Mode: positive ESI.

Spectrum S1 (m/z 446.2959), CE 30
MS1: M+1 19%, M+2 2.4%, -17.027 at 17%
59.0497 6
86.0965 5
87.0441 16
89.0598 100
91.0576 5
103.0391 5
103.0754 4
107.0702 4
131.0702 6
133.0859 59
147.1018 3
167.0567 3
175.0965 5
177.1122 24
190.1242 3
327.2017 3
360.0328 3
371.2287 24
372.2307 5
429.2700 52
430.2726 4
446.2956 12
C19H44NO10+; most likely C19H40O10 as [M+NH4]+. No structure assigned. Class: Organooxygen compounds. Estimated probability 0.97. Elutes at 401 s.
Ranked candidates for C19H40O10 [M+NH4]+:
- 27% CC(O)COCCOCCOCCOCCOCCOCCOCCOCCO
- 9% CC(CO)OCCOCCOCCOCCOCCOCCOCCOCCO (in silico)
- 7% nonaethylene glycol monomethyl ether, COCCOCCOCCOCCOCCOCCOCCOCCOCCO
- 4% OCCCOCCOCCOCCOCCOCCOCCOCCOCCO (in silico)
- 53% other
Peaks:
- 59.0497 = C3H7O+
- 87.0441 = C4H7O2+
- 89.0598 = C4H9O2+
- 103.0391 = C4H7O3+
- 107.0702 = C4H11O3+
- 131.0702 = C6H11O3+
- 175.0965 = C8H15O4+
- 177.1122 = C8H17O4+
- 371.2287 = C16H35O9+
- 429.2700 = C19H41O10+
- 446.2956 = C19H44NO10+ precursor

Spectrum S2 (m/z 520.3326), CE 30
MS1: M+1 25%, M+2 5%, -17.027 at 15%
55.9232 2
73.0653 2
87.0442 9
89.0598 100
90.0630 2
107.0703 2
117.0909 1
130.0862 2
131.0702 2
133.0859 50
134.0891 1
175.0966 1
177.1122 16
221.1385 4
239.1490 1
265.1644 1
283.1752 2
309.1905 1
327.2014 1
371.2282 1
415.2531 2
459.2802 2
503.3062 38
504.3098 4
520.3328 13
undecaethylene glycol, C22H46O12, [M+NH4]+, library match (level 2). SMILES OCCOCCOCCOCCOCCOCCOCCOCCOCCOCCOCCO. Compound class: Organic oxygen compounds / Organooxygen compounds. Elutes at 401 s.
Peaks:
- 73.0653 = C4H9O+
- 87.0442 = C4H7O2+
- 89.0598 = C4H9O2+ (piece *CCOCCO)
- 131.0702 = C6H11O3+
- 175.0966 = C8H15O4+
- 177.1122 = C8H17O4+ (piece *CCOCCOCCOCCO)
- 221.1385 = C10H21O5+ (piece *CCOCCOCCOCCOCCO)
- 503.3062 = C22H47O12+
- 520.3328 = C22H50NO12+ precursor

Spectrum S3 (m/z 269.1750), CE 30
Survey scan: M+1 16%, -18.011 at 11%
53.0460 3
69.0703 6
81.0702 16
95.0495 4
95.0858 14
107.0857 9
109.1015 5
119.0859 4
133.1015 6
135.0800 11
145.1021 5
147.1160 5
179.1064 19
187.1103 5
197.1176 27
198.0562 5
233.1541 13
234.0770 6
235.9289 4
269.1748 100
Composition C15H25O4+; not identified further. Estimated probability 1.00. Elutes at 402 s.
Peaks:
- 69.0703 = C5H9+
- 81.0702 = C6H9+
- 95.0495 = C6H7O+
- 95.0858 = C7H11+
- 107.0857 = C8H11+
- 109.1015 = C8H13+
- 119.0859 = C9H11+
- 135.0800 = C9H11O+
- 145.1021 = C11H13+
- 147.1160 = C11H15+
- 179.1064 = C11H15O2+
- 197.1176 = C11H17O3+
- 233.1541 = C15H21O2+
- 269.1748 = C15H25O4+ precursor

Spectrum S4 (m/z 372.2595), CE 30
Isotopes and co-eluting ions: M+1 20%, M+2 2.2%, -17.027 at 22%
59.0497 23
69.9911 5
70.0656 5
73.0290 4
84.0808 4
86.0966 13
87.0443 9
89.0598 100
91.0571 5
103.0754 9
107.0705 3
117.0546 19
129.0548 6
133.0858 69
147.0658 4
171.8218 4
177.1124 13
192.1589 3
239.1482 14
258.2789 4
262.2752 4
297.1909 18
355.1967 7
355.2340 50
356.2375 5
C16H38NO8+; most likely C16H34O8 as [M+NH4]+. No structure assigned. Class: Organooxygen compounds. Estimated probability 0.95. Elutes at 402 s.
Ranked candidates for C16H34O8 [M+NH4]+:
- 8% COCCOCCOCCOCCOCCOCCOCCOC
- 6% CC(O)COC(C)COCCOCCOCCOCCOCCO (in silico)
- 4% OCCCOCCOCCOCCOCCOCCOCCCO
- 82% other
Peaks:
- 59.0497 = C3H7O+
- 73.0290 = C3H5O2+
- 87.0443 = C4H7O2+
- 89.0598 = C4H9O2+
- 103.0754 = C5H11O2+
- 117.0546 = C5H9O3+
- 129.0548 = C6H9O3+
- 147.0658 = C6H11O4+
- 177.1124 = C8H17O4+
- 239.1482 = C10H23O6+
- 297.1909 = C13H29O7+
- 355.2340 = C16H35O8+

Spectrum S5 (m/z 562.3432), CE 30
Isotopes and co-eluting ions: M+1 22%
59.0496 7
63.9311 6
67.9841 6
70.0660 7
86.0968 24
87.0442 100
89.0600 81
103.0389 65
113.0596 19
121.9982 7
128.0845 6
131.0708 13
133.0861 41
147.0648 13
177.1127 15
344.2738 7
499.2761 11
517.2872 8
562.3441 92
Composition C24H52NO13+; not identified further. Class: Carboxylic acids and derivatives. Estimated probability 1.00. Elutes at 403 s.
Peaks:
- 59.0496 = C3H7O+
- 87.0442 = C4H7O2+
- 89.0600 = C4H9O2+
- 103.0389 = C4H7O3+
- 113.0596 = C6H9O2+
- 131.0708 = C6H11O3+
- 147.0648 = C6H11O4+
- 177.1127 = C8H17O4+
- 499.2761 = C22H43O12+
- 517.2872 = C22H45O13+
- 562.3441 = C24H52NO13+ precursor

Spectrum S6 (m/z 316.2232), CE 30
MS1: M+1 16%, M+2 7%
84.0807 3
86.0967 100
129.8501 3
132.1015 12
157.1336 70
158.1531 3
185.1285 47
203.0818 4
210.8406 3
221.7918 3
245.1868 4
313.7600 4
C15H30N3O4+; most likely C15H29N3O4 as [M+H]+. No structure assigned. Estimated probability 0.98. Elutes at 403 s.
Ranked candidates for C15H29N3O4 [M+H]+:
- 8% Ala-Ile-Ile, CCC(C)C(NC(=O)C(NC(=O)C(C)N)C(C)CC)C(=O)O
- 6% Ala-Ile-Leu, CCC(C)C(NC(=O)C(C)N)C(=O)NC(CC(C)C)C(=O)O
- 5% Ala-Leu-Ile, CCC(C)C(NC(=O)C(CC(C)C)NC(=O)C(C)N)C(=O)O
- 3% Ala-Leu-Leu, CC(C)CC(NC(=O)C(CC(C)C)NC(=O)C(C)N)C(=O)O
- 78% other
Peaks:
- 86.0967 = C5H12N+
- 132.1015 = C6H14NO2+
- 157.1336 = C8H17N2O+
- 185.1285 = C9H17N2O2+

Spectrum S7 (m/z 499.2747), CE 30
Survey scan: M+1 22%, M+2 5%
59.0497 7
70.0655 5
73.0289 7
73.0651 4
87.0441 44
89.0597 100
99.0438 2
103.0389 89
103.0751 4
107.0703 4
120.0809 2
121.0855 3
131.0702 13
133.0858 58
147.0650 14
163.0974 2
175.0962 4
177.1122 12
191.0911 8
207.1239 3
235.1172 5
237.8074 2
Composition C22H43O12+; not identified further. Estimated probability 0.98. Elutes at 406 s.
Peaks:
- 59.0497 = C3H7O+
- 73.0289 = C3H5O2+
- 73.0651 = C4H9O+
- 87.0441 = C4H7O2+
- 89.0597 = C4H9O2+
- 103.0389 = C4H7O3+
- 103.0751 = C5H11O2+
- 131.0702 = C6H11O3+
- 147.0650 = C6H11O4+
- 175.0962 = C8H15O4+
- 177.1122 = C8H17O4+
- 191.0911 = C8H15O5+
- 235.1172 = C10H19O6+

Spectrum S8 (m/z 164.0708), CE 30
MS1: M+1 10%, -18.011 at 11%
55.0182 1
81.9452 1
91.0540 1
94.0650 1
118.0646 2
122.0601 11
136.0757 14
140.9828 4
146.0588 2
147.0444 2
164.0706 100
Composition C9H10NO2+; not identified further. Estimated probability 1.00. Elutes at 407 s.
Peaks:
- 55.0182 = C3H3O+
- 91.0540 = C7H7+
- 94.0650 = C6H8N+
- 118.0646 = C8H8N+
- 122.0601 = C7H8NO+
- 136.0757 = C8H10NO+
- 147.0444 = C9H7O2+
- 164.0706 = C9H10NO2+ precursor

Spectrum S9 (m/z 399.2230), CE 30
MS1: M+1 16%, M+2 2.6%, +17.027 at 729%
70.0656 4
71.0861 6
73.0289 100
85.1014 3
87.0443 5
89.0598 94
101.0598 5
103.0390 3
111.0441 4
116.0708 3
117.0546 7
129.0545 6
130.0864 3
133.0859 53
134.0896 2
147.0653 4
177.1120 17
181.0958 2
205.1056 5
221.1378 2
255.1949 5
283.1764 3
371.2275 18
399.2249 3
C17H35O10+; most likely C17H34O10 as [M+H]+. No structure assigned. Estimated probability 0.92. Elutes at 410 s.
Ranked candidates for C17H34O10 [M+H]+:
- 17% O=COCCOCCOCCOCCOCCOCCOCCOCCO (in silico)
- 15% O=C(O)CCOCCOCCOCCOCCOCCOCCOCCO
- 68% other
Peaks:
- 71.0861 = C5H11+
- 73.0289 = C3H5O2+
- 87.0443 = C4H7O2+
- 89.0598 = C4H9O2+
- 101.0598 = C5H9O2+
- 111.0441 = C6H7O2+
- 117.0546 = C5H9O3+
- 129.0545 = C6H9O3+
- 177.1120 = C8H17O4+
- 255.1949 = C15H27O3+
- 371.2275 = C16H35O9+
- 399.2249 = C17H35O10+ precursor

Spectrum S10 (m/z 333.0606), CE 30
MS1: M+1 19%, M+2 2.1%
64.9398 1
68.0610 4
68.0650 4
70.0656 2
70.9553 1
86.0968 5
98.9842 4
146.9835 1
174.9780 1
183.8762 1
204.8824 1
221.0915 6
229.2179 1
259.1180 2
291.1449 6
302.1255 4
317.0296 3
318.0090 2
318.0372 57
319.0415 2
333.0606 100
Unassigned. Elutes at 411 s.

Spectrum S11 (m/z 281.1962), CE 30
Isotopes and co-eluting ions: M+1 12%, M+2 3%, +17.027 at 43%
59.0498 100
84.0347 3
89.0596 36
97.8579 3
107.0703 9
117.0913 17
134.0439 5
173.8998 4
C13H29O6+; most likely C13H28O6 as [M+H]+. No structure assigned. Estimated probability 0.97. Elutes at 413 s.
Ranked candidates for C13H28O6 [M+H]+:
- 35% COCC(O)COC(C)COC(C)COC(C)CO
- 65% other
Peaks:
- 59.0498 = C3H7O+
- 89.0596 = C4H9O2+
- 107.0703 = C4H11O3+
- 117.0913 = C6H13O2+

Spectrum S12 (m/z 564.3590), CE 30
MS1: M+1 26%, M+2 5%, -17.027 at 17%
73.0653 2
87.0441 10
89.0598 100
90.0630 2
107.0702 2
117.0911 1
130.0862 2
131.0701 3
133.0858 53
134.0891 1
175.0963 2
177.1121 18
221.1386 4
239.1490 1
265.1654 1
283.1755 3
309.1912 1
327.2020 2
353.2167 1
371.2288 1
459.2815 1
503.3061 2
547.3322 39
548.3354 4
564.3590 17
Putatively dodecaethylene glycol (C24H50O13, [M+NH4]+): OCCOCCOCCOCCOCCOCCOCCOCCOCCOCCOCCOCCO Regioisomers cannot be ruled out by MS2. (Organic oxygen compounds > Organooxygen compounds). Elutes at 416 s.
Peaks:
- 73.0653 = C4H9O+
- 87.0441 = C4H7O2+
- 89.0598 = C4H9O2+ (piece *CCOCCO)
- 117.0911 = C6H13O2+
- 131.0701 = C6H11O3+
- 175.0963 = C8H15O4+
- 177.1121 = C8H17O4+ (piece *CCOCCOCCOCCO)
- 221.1386 = C10H21O5+ (piece *CCOCCOCCOCCOCCO)
- 265.1654 = C12H25O6+ (piece *CCOCCOCCOCCOCCOCCO)
- 309.1912 = C14H29O7+ (piece *CCOCCOCCOCCOCCOCCOCCO)
- 503.3061 = C22H47O12+ (piece *OCCOCCOCCOCCOCCOCCOCCOCCOCCOCCOCCO)
- 547.3322 = C24H51O13+
- 564.3590 = C24H54NO13+ precursor

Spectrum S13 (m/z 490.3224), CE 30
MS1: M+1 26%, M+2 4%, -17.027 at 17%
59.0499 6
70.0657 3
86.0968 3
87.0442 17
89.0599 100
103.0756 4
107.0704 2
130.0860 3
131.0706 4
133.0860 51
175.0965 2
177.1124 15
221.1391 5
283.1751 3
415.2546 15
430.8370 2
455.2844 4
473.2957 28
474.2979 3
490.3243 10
C21H48NO11+; most likely C21H44O11 as [M+NH4]+. No structure assigned. Class: Organooxygen compounds. Estimated probability 0.95. Elutes at 418 s.
Ranked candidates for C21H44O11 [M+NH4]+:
- 30% COCCOCCOCCOCCOCCOCCOCCOCCOCCOCCO
- 3% OCCOCCOCCOCCOCCCOCCOCCOCCOCCOCCO (in silico)
- 3% CC(O)COCCOCCOCCOCCOCCOCCOCCOCCOCCO
- 64% other
Peaks:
- 59.0499 = C3H7O+
- 87.0442 = C4H7O2+
- 89.0599 = C4H9O2+
- 131.0706 = C6H11O3+
- 177.1124 = C8H17O4+
- 221.1391 = C10H21O5+
- 415.2546 = C18H39O10+
- 473.2957 = C21H45O11+
- 490.3243 = C21H48NO11+ precursor

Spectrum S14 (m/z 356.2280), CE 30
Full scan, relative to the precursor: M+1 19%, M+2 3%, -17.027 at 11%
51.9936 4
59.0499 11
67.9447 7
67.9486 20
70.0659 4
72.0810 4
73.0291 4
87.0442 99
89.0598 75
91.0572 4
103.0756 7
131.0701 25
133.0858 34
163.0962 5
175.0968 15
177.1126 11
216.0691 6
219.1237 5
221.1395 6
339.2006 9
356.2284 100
C15H34NO8+; most likely C15H30O8 as [M+NH4]+. No structure assigned. Estimated probability 0.91. Elutes at 419 s.
Ranked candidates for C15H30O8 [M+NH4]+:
- 40% COCCOCCOCCOCCOCCOCCC(=O)OC
- 4% COCCOCCOCCOCCOCCOCCOCC=O
- 56% other
Peaks:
- 59.0499 = C3H7O+
- 73.0291 = C3H5O2+
- 87.0442 = C4H7O2+
- 89.0598 = C4H9O2+
- 103.0756 = C5H11O2+
- 131.0701 = C6H11O3+
- 163.0962 = C7H15O4+
- 175.0968 = C8H15O4+
- 177.1126 = C8H17O4+
- 339.2006 = C15H31O8+
- 356.2284 = C15H34NO8+ precursor

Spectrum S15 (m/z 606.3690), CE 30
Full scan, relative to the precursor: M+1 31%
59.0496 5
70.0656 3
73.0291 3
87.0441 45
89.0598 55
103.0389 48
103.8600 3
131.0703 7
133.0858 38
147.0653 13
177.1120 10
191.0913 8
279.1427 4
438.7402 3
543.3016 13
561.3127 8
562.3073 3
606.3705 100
C26H56NO14+; most likely C26H52O14 as [M+NH4]+. No structure assigned. Estimated probability 0.96. Elutes at 421 s.
Ranked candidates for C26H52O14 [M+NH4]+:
- 11% CCOC(=O)COCCOCCOCCOCCOCCOCCOCCOCCOCCOCCOCCO (in silico)
- 6% COC(=O)CCOCCOCCOCCOCCOCCOCCOCCOCCOCCOCCOCCO
- 83% other
Peaks:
- 59.0496 = C3H7O+
- 73.0291 = C3H5O2+
- 87.0441 = C4H7O2+
- 89.0598 = C4H9O2+
- 103.0389 = C4H7O3+
- 131.0703 = C6H11O3+
- 147.0653 = C6H11O4+
- 177.1120 = C8H17O4+
- 191.0913 = C8H15O5+
- 279.1427 = C12H23O7+
- 543.3016 = C24H47O13+
- 561.3127 = C24H49O14+
- 562.3073 = C23H48NO14+
- 606.3705 = C26H56NO14+ precursor

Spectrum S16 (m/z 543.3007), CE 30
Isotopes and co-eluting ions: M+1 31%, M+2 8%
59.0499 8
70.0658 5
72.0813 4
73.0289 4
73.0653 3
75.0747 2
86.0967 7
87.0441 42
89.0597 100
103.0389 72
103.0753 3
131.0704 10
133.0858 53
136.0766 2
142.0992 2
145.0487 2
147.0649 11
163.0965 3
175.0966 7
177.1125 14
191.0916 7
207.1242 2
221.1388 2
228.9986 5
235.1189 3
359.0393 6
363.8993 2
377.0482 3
Composition C24H47O13+; not identified further. Estimated probability 0.97. Elutes at 421 s.
Ranked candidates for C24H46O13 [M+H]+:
- 14% CC(C)(C)OC(=O)COCCOCCOCCOCCOCCOCCOCCOCCOCC(=O)O
- 86% other
Peaks:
- 59.0499 = C3H7O+
- 73.0289 = C3H5O2+
- 87.0441 = C4H7O2+
- 89.0597 = C4H9O2+
- 103.0389 = C4H7O3+
- 131.0704 = C6H11O3+
- 147.0649 = C6H11O4+
- 175.0966 = C8H15O4+
- 177.1125 = C8H17O4+
- 191.0916 = C8H15O5+
- 228.9986 = C8H5O8+

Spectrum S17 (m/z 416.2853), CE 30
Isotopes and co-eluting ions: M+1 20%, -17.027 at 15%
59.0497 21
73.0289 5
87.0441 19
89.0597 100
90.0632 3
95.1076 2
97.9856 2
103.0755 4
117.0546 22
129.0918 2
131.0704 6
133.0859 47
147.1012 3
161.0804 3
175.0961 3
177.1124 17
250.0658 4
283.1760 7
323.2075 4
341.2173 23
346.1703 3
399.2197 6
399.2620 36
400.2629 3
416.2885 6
C18H42NO9+; most likely C18H38O9 as [M+NH4]+. No structure assigned. Class: Organooxygen compounds. Estimated probability 0.95. Elutes at 422 s.
Ranked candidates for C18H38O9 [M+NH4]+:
- 13% CC(O)COC(C)COCCOCCOCCOCCOCCOCCO (in silico)
- 5% COCCOCCOCCOCCOCCOCCOCCOCCCO
- 5% COCCOCCOCCOCCOCCOCCOCCOCCOC
- 3% CC(CO)OCC(C)OCCOCCOCCOCCOCCOCCO (in silico)
- 74% other
Peaks:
- 59.0497 = C3H7O+
- 73.0289 = C3H5O2+
- 87.0441 = C4H7O2+
- 89.0597 = C4H9O2+
- 103.0755 = C5H11O2+
- 117.0546 = C5H9O3+
- 131.0704 = C6H11O3+
- 177.1124 = C8H17O4+
- 283.1760 = C12H27O7+
- 323.2075 = C15H31O7+
- 341.2173 = C15H33O8+
- 416.2885 = C18H42NO9+ precursor

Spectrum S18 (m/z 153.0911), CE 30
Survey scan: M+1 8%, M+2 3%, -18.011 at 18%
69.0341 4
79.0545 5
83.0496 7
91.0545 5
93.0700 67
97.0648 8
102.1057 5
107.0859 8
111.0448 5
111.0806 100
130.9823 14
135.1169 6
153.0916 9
Composition C9H13O2+; not identified further. Estimated probability 1.00. Elutes at 423 s.
Peaks:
- 79.0545 = C6H7+
- 83.0496 = C5H7O+
- 91.0545 = C7H7+
- 93.0700 = C7H9+
- 97.0648 = C6H9O+
- 107.0859 = C8H11+
- 111.0448 = C6H7O2+
- 111.0806 = C7H11O+
- 153.0916 = C9H13O2+ precursor

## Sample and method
MS platform: Thermo Scientific Q Exactive Plus
MassIVE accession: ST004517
